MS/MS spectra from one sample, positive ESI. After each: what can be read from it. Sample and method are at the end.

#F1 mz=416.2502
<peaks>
86.0970 (rel. 1000) [C5H12N+]
186.0873 (rel. 660) [C7H12N3O3+]
169.0608 (rel. 336) [C7H9N2O3+]
143.1179 (rel. 271) [C7H15N2O+]
75.0560 (rel. 247) [C2H7N2O+]
129.1023 (rel. 194) [C6H13N2O+]
84.0814 (rel. 177) [C5H10N+]
231.1702 (rel. 173) [C11H23N2O3+]
171.1127 (rel. 169) [C8H15N2O2+]
104.1074 (rel. 168) [C5H14NO+]
84.0450 (rel. 131) [C4H6NO+]
129.0659 (rel. 130) [C5H9N2O2+]
133.0608 (rel. 118) [C4H9N2O3+]
132.1020 (rel. 112) [C6H14NO2+]
152.0342 (rel. 112) [C7H6NO3+]
285.1555 (rel. 105) [C12H21N4O4+]
141.0657 (rel. 80) [C6H9N2O2+]
242.1498 (rel. 69) [C11H20N3O3+]
</peaks>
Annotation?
C18H34N5O6+; most likely C18H33N5O6 as [M+H]+. No structure assigned. Elutes at 190 s.

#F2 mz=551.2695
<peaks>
209.1535 (rel. 1000) [C13H21O2+]
133.1012 (rel. 531)
191.1430 (rel. 520) [C13H19O+]
153.0910 (rel. 443) [C9H13O2+]
95.0496 (rel. 341) [C6H7O+]
173.1325 (rel. 312) [C13H17+]
85.0290 (rel. 288) [C4H5O2+]
227.1640 (rel. 273) [C13H23O3+]
99.0445 (rel. 209) [C5H7O2+]
109.1015 (rel. 199) [C8H13+]
151.1118 (rel. 163) [C10H15O+]
145.0495 (rel. 158) [C6H9O4+]
120.0810 (rel. 152)
91.0394 (rel. 145) [C3H7O3+]
97.0288 (rel. 132) [C5H5O2+]
115.0756 (rel. 131) [C6H11O2+]
127.0391 (rel. 130) [C6H7O3+]
86.0969 (rel. 129)
</peaks>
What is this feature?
Precursor ion composition C25H43O13+; no structure assigned. Elutes at 183 s.

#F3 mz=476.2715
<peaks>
173.1284 (rel. 1000) [C8H17N2O2+]
258.1447 (rel. 720) [C11H20N3O4+]
201.1233 (rel. 580) [C9H17N2O3+]
129.1023 (rel. 561) [C6H13N2O+]
86.0970 (rel. 512) [C5H12N+]
329.2181 (rel. 256) [C15H29N4O4+]
157.0971 (rel. 159) [C7H13N2O2+]
357.2131 (rel. 132) [C16H29N4O5+]
104.1073 (rel. 129) [C5H14NO+]
120.0658 (rel. 117) [C4H10NO3+]
84.0814 (rel. 84) [C5H10N+]
159.0765 (rel. 82) [C6H11N2O3+]
87.0558 (rel. 69) [C3H7N2O+]
219.1333 (rel. 66) [C9H19N2O4+]
116.0709 (rel. 59) [C5H10NO2+]
458.2614 (rel. 54) [C20H36N5O7+ (H2O lost)]
276.1554 (rel. 53) [C11H22N3O5+]
136.0757 (rel. 51) [C8H10NO+]
</peaks>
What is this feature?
C20H38N5O8+; most likely C20H37N5O8 as [M+H]+. No structure assigned. Likely class: Polypeptides. Elutes at 188 s.

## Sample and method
Source given for the study: environmental samples
Acquired on: Q Exactive
Extract: PPL solid-phase extraction
Material: seawater dissolved organic matter
Setting: sea foam
Project: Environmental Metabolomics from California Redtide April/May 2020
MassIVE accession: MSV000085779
